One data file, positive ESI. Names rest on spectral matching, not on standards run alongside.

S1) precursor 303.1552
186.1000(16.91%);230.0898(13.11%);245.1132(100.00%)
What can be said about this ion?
Ion C13H23N2O6+, likely [M+H]+ of C13H22N2O6; structure open. Confidence 0.97. Elutes at 1.3 min.
Assigned peaks: 245.1132 = C10H17N2O5+ loss of C3H6O; 230.0898 = C9H14N2O5+•
Ranked candidates for C13H22N2O6 [M+H]+: Palythinol, COC1=C(NCC(=O)O)CC(O)(CO)CC1=NC(C)CO, p=45%; COC1=C(NCC(C)O)CC(O)(CO)CC1=NCC(=O)O, p=10%; other, p=45%

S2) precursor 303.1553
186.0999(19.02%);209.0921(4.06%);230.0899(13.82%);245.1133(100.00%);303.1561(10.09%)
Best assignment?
Best ion formula, uncertain: C13H23N2O6+. Confidence 0.60. Elutes at 0.9 min.
Assigned peaks: 303.1561 = precursor; 245.1133 = C10H17N2O5+ loss of C3H6O; 230.0899 = C9H14N2O5+•; 209.0921 = C10H13N2O3+ loss of C3H10O3
Ranked candidates for C13H22N2O6 [M+H]+: Palythinol, COC1=C(NCC(=O)O)CC(O)(CO)CC1=NC(C)CO, p=45%; other, p=55%

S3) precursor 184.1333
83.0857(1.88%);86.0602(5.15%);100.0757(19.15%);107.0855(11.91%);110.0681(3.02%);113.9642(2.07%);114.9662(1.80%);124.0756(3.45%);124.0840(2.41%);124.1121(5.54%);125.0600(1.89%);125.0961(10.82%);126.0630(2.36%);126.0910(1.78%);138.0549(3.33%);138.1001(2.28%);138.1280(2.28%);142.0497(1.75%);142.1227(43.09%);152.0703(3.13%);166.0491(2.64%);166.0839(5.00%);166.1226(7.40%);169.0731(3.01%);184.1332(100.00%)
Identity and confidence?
Composition C10H18NO2+; not identified further. Confidence 0.99. Elutes at 1.4 min.
Assigned peaks: 184.1332 = precursor; 166.1226 = C10H16NO+ loss of H2O; 142.1227 = C8H16NO+ loss of C2H2O; 138.1280 = C9H16N+ loss of CH2O2; 126.0910 = C7H12NO+ loss of C3H6O; 125.0961 = C8H13O+ loss of C2H5NO; 125.0600 = C7H9O2+ loss of C3H9N; 124.1121 = C8H14N+ loss of C2H4O2; 124.0756 = C7H10NO+ loss of C3H8O; 107.0855 = C8H11+ loss of C2H7NO2; 100.0757 = C5H10NO+ loss of C5H8O; 86.0602 = C4H8NO+ loss of C6H10O; 83.0857 = C6H11+

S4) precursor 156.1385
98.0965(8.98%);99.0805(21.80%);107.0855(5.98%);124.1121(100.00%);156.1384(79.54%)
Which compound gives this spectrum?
Ion C9H18NO+, likely [M+H]+ of C9H17NO; structure open. Confidence 0.76. Elutes at 1.3 min.
Assigned peaks: 156.1384 = precursor; 124.1121 = C8H14N+ loss of CH4O; 107.0855 = C8H11+ loss of CH7NO; 99.0805 = C6H11O+ loss of C3H7N; 98.0965 = C6H12N+ loss of C3H6O

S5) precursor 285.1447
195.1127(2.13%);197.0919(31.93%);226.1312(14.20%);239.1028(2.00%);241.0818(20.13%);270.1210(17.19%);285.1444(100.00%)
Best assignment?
Putatively Palythene (C13H20N2O5, [M+H]+): CC=CNC1=C(OC)C(=NCC(=O)O)CC(O)(CO)C1 Ambiguous: CCC=NC1=C(OC)C(=NCC(=O)O)CC(O)(CO)C1 fits too. Compound class: Organic acids and derivatives > Carboxylic acids and derivatives. Elutes at 1.3 min.
Assigned peaks: 285.1444 = precursor; 270.1210 = C12H18N2O5+•; 241.0818 = C10H13N2O5+ loss of C3H8; 239.1028 = C11H15N2O4+ loss of C2H6O; 226.1312 = C11H18N2O3+•; 197.0919 = C9H13N2O3+ loss of C4H8O2; 195.1127 = C10H15N2O2+ loss of C3H6O3

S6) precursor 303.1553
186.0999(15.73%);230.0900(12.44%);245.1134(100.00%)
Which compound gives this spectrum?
Ion C13H23N2O6+, likely [M+H]+ of C13H22N2O6; structure open. Confidence 0.97. Elutes at 1.1 min.
Assigned peaks: 245.1134 = C10H17N2O5+ loss of C3H6O; 230.0900 = C9H14N2O5+•
Ranked candidates for C13H22N2O6 [M+H]+: Palythinol, COC1=C(NCC(=O)O)CC(O)(CO)CC1=NC(C)CO, p=45%; COC1=C(NCC(C)O)CC(O)(CO)CC1=NCC(=O)O, p=10%; other, p=45%

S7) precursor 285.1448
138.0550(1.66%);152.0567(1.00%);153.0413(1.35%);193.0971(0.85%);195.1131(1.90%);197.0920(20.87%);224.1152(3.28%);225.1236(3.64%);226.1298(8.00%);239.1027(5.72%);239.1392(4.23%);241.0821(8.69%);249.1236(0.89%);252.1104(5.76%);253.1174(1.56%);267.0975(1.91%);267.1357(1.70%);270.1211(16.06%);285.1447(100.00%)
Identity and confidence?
Formula C13H20N2O5, ion [M+H]+. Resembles Palythene (CC=CNC1=C(OC)C(=NCC(=O)O)CC(O)(CO)C1) but not peak for peak; possibly an isomer. The isomer CCC=NC1=C(OC)C(=NCC(=O)O)CC(O)(CO)C1 fits about as well. (Carboxylic acids and derivatives). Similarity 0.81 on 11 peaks. Elutes at 1.0 min.
Assigned peaks: 285.1447 = precursor; 270.1211 = C12H18N2O5+•; 241.0821 = C10H13N2O5+ loss of C3H8; 239.1027 = C11H15N2O4+ loss of C2H6O; 224.1152 = C11H16N2O3+•; 197.0920 = C9H13N2O3+ loss of C4H8O2; 195.1131 = C10H15N2O2+ loss of C3H6O3; 138.0550 = C7H8NO2+

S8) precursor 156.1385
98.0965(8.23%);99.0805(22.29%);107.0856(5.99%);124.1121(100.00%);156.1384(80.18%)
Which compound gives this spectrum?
Ion C9H18NO+, likely [M+H]+ of C9H17NO; structure open. Confidence 0.76. Elutes at 1.2 min.
Assigned peaks: 156.1384 = precursor; 124.1121 = C8H14N+ loss of CH4O; 107.0856 = C8H11+ loss of CH7NO; 99.0805 = C6H11O+ loss of C3H7N; 98.0965 = C6H12N+ loss of C3H6O

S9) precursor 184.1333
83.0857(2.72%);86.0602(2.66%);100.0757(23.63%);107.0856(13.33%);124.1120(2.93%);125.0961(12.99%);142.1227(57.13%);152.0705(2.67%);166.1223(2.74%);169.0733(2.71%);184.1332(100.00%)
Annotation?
Composition C10H18NO2+; not identified further. Confidence 0.99. Elutes at 1.2 min.
Assigned peaks: 184.1332 = precursor; 166.1223 = C10H16NO+ loss of H2O; 142.1227 = C8H16NO+ loss of C2H2O; 125.0961 = C8H13O+ loss of C2H5NO; 124.1120 = C8H14N+ loss of C2H4O2; 107.0856 = C8H11+ loss of C2H7NO2; 100.0757 = C5H10NO+ loss of C5H8O; 86.0602 = C4H8NO+ loss of C6H10O; 83.0857 = C6H11+

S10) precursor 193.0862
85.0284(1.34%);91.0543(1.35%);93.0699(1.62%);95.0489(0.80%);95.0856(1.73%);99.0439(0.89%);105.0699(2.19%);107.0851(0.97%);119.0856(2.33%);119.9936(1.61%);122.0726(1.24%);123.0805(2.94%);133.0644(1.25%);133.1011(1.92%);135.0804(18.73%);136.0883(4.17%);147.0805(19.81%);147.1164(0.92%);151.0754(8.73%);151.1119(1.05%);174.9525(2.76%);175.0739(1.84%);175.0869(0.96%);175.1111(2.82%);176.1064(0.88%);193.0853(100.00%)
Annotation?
Composition C11H13O3+; not identified further. Confidence 1.00. Elutes at 1.2 min.
Assigned peaks: 193.0853 = precursor; 151.0754 = C9H11O2+ loss of C2H2O; 147.0805 = C10H11O+ loss of CH2O2; 136.0883 = C9H12O+•; 135.0804 = C9H11O+ loss of C2H2O2; 133.0644 = C9H9O+ loss of C2H4O2; 119.0856 = C9H11+ loss of C2H2O3; 107.0851 = C8H11+ loss of C3H2O3; 105.0699 = C8H9+ loss of C3H4O3; 99.0439 = C5H7O2+ loss of C6H6O; 95.0856 = C7H11+ loss of C4H2O3; 95.0489 = C6H7O+ loss of C5H6O2; 93.0699 = C7H9+; 91.0543 = C7H7+; 85.0284 = C4H5O2+

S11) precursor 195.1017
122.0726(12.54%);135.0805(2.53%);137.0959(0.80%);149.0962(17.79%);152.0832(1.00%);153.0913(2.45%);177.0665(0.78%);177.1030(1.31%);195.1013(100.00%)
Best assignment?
Ion C11H15O3+, likely [M+H]+ of C11H14O3; structure open. Confidence 0.92. Elutes at 1.1 min.
Assigned peaks: 195.1013 = precursor; 153.0913 = C9H13O2+ loss of C2H2O; 149.0962 = C10H13O+ loss of CH2O2; 137.0959 = C9H13O+ loss of C2H2O2; 135.0805 = C9H11O+ loss of C2H4O2; 122.0726 = C8H10O+•
Ranked candidates for C11H14O3 [M+H]+: Anisyl propionate, CCC(=O)OCc1ccc(OC)cc1, p=14%; other, p=86%

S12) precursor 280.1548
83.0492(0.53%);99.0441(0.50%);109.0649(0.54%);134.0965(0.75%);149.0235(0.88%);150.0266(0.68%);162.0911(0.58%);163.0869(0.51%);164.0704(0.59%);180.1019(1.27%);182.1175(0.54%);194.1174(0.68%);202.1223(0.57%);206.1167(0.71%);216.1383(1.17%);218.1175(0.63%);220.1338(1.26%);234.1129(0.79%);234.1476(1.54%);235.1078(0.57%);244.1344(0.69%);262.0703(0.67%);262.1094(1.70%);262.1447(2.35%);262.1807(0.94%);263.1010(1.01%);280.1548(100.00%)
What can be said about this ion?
Composition C15H22NO4+; not identified further. Confidence 0.95. Elutes at 1.5 min.
Assigned peaks: 280.1548 = precursor; 262.1447 = C15H20NO3+ loss of H2O; 234.1129 = C13H16NO3+ loss of C2H6O; 220.1338 = C13H18NO2+ loss of C2H4O2; 218.1175 = C13H16NO2+ loss of C2H6O2; 216.1383 = C14H18NO+ loss of CH2O2 + H2O; 206.1167 = C12H16NO2+ loss of C3H6O2; 202.1223 = C13H16NO+ loss of C2H6O3; 194.1174 = C11H16NO2+ loss of C4H6O2; 182.1175 = C10H16NO2+ loss of C5H6O2; 180.1019 = C10H14NO2+; 164.0704 = C9H10NO2+; 162.0911 = C10H12NO+; 149.0235 = C8H5O3+; 134.0965 = C9H12N+; 109.0649 = C7H9O+; 99.0441 = C5H7O2+; 83.0492 = C5H7O+

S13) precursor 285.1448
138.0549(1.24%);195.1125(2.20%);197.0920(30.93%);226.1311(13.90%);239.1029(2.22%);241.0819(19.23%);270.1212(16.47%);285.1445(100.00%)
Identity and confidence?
[M+H]+ of Palythene (C13H20N2O5); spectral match. CC=CNC1=C(OC)C(=NCC(=O)O)CC(O)(CO)C1 The spectrum does not separate it from CCC=NC1=C(OC)C(=NCC(=O)O)CC(O)(CO)C1. Belongs to Carboxylic acids and derivatives. Elutes at 1.1 min.
Assigned peaks: 285.1445 = precursor; 270.1212 = C12H18N2O5+•; 241.0819 = C10H13N2O5+ loss of C3H8; 239.1029 = C11H15N2O4+ loss of C2H6O; 226.1311 = C11H18N2O3+•; 197.0920 = C9H13N2O3+ loss of C4H8O2; 195.1125 = C10H15N2O2+ loss of C3H6O3; 138.0549 = C7H8NO2+

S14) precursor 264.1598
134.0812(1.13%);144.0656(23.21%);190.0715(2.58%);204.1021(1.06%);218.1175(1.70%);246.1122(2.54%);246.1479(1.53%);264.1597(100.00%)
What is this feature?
Composition C15H22NO3+; not identified further. Confidence 0.94. Elutes at 1.3 min.
Assigned peaks: 264.1597 = precursor; 218.1175 = C13H16NO2+ loss of C2H6O; 204.1021 = C12H14NO2+ loss of C3H8O; 144.0656 = C6H10NO3+; 134.0812 = C5H12NO3+

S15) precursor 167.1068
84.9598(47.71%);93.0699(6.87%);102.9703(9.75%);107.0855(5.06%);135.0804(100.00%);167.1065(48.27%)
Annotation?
Composition C10H15O2+; not identified further. Confidence 1.00. Elutes at 1.0 min.
Assigned peaks: 167.1065 = precursor; 135.0804 = C9H11O+ loss of CH4O; 107.0855 = C8H11+ loss of C2H4O2; 93.0699 = C7H9+ loss of C3H6O2

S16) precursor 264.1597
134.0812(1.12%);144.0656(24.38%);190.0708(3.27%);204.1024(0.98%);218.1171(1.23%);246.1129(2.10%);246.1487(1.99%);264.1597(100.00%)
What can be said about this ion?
Composition C15H22NO3+; not identified further. Confidence 0.94. Elutes at 1.2 min.
Assigned peaks: 264.1597 = precursor; 246.1487 = C15H20NO2+ loss of H2O; 218.1171 = C13H16NO2+ loss of C2H6O; 204.1024 = C12H14NO2+ loss of C3H8O; 144.0656 = C6H10NO3+; 134.0812 = C5H12NO3+

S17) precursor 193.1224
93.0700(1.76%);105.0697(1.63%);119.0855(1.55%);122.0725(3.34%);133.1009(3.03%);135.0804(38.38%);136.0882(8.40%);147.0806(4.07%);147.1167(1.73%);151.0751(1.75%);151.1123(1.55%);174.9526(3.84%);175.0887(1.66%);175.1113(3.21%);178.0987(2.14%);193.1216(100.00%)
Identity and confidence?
Composition C12H17O2+; not identified further. Confidence 0.99. Elutes at 1.4 min.
Assigned peaks: 193.1216 = precursor; 175.1113 = C12H15O+ loss of H2O; 151.1123 = C10H15O+ loss of C2H2O; 151.0751 = C9H11O2+ loss of C3H6; 147.1167 = C11H15+ loss of CH2O2; 147.0806 = C10H11O+ loss of C2H6O; 136.0882 = C9H12O+•; 135.0804 = C9H11O+ loss of C3H6O; 133.1009 = C10H13+ loss of C2H4O2; 119.0855 = C9H11+ loss of C3H6O2; 105.0697 = C8H9+ loss of C4H8O2; 93.0700 = C7H9+

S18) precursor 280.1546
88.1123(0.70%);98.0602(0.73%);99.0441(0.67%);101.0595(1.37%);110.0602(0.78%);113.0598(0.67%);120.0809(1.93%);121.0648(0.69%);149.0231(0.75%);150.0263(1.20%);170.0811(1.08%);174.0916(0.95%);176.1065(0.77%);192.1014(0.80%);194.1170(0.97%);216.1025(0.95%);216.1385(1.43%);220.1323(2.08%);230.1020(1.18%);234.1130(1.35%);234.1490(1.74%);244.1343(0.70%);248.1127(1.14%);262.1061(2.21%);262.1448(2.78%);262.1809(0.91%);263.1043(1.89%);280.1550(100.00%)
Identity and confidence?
Composition C15H22NO4+; not identified further. Confidence 0.98. Elutes at 1.2 min.
Assigned peaks: 280.1550 = precursor; 262.1448 = C15H20NO3+ loss of H2O; 244.1343 = C15H18NO2+ loss of 2 H2O; 234.1490 = C14H20NO2+ loss of CH2O2; 234.1130 = C13H16NO3+ loss of C2H6O; 216.1385 = C14H18NO+ loss of CH2O2 + H2O; 216.1025 = C13H14NO2+ loss of C2H8O2; 194.1170 = C11H16NO2+ loss of C4H6O2; 192.1014 = C11H14NO2+ loss of C4H8O2; 176.1065 = C11H14NO+; 174.0916 = C11H12NO+; 170.0811 = C8H12NO3+; 149.0231 = C8H5O3+; 121.0648 = C8H9O+; 120.0809 = C8H10N+; 113.0598 = C6H9O2+; 110.0602 = C6H8NO+; 101.0595 = C5H9O2+; 99.0441 = C5H7O2+; 98.0602 = C5H8NO+; 88.1123 = C5H14N+

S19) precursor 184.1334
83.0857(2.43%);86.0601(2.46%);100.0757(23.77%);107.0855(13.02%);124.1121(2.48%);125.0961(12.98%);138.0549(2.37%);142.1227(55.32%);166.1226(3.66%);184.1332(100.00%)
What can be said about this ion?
Composition C10H18NO2+; not identified further. Confidence 0.99. Elutes at 1.3 min.
Assigned peaks: 184.1332 = precursor; 166.1226 = C10H16NO+ loss of H2O; 142.1227 = C8H16NO+ loss of C2H2O; 125.0961 = C8H13O+ loss of C2H5NO; 124.1121 = C8H14N+ loss of C2H4O2; 107.0855 = C8H11+ loss of C2H7NO2; 100.0757 = C5H10NO+ loss of C5H8O; 86.0601 = C4H8NO+ loss of C6H10O; 83.0857 = C6H11+

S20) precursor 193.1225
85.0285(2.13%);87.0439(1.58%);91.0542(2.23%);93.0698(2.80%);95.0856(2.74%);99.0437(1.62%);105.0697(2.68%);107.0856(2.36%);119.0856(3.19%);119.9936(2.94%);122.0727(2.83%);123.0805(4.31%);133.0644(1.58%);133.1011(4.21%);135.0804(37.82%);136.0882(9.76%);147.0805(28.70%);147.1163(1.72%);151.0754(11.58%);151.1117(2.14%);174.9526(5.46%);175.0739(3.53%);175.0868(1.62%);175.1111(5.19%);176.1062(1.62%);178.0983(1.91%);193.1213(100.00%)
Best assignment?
Composition C12H17O2+; not identified further. Confidence 0.99. Elutes at 1.2 min.
Assigned peaks: 193.1213 = precursor; 175.1111 = C12H15O+ loss of H2O; 151.1117 = C10H15O+ loss of C2H2O; 151.0754 = C9H11O2+ loss of C3H6; 147.1163 = C11H15+ loss of CH2O2; 147.0805 = C10H11O+ loss of C2H6O; 136.0882 = C9H12O+•; 135.0804 = C9H11O+ loss of C3H6O; 133.1011 = C10H13+ loss of C2H4O2; 133.0644 = C9H9O+ loss of C3H8O; 119.0856 = C9H11+ loss of C3H6O2; 107.0856 = C8H11+ loss of C4H6O2; 105.0697 = C8H9+ loss of C4H8O2; 99.0437 = C5H7O2+ loss of C7H10; 95.0856 = C7H11+ loss of C5H6O2; 93.0698 = C7H9+; 91.0542 = C7H7+; 87.0439 = C4H7O2+; 85.0285 = C4H5O2+

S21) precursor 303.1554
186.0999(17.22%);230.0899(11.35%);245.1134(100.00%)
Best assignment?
Ion C13H23N2O6+, likely [M+H]+ of C13H22N2O6; structure open. Confidence 0.97. Elutes at 1.2 min.
Assigned peaks: 245.1134 = C10H17N2O5+ loss of C3H6O; 230.0899 = C9H14N2O5+•
Ranked candidates for C13H22N2O6 [M+H]+: Palythinol, COC1=C(NCC(=O)O)CC(O)(CO)CC1=NC(C)CO, p=45%; COC1=C(NCC(C)O)CC(O)(CO)CC1=NCC(=O)O, p=10%; other, p=45%

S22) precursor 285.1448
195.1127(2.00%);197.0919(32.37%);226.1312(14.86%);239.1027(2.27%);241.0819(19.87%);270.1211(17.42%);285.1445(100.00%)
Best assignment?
Neutral formula C13H20N2O5 ([M+H]+); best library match Palythene, SMILES CC=CNC1=C(OC)C(=NCC(=O)O)CC(O)(CO)C1. Could also be CCC=NC1=C(OC)C(=NCC(=O)O)CC(O)(CO)C1. (Carboxylic acids and derivatives). Elutes at 1.4 min.
Assigned peaks: 285.1445 = precursor; 270.1211 = C12H18N2O5+•; 241.0819 = C10H13N2O5+ loss of C3H8; 239.1027 = C11H15N2O4+ loss of C2H6O; 226.1312 = C11H18N2O3+•; 197.0919 = C9H13N2O3+ loss of C4H8O2; 195.1127 = C10H15N2O2+ loss of C3H6O3

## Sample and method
Source given for the study: environmental samples
Acquired on: Q Exactive
Preparation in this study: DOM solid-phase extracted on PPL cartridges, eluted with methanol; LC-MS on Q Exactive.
Extract: PPL solid-phase extraction, methanol
Setting: water depth 2 m
Material: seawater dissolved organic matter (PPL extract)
Data set: DOM - Patagonia Fjord
Keywords: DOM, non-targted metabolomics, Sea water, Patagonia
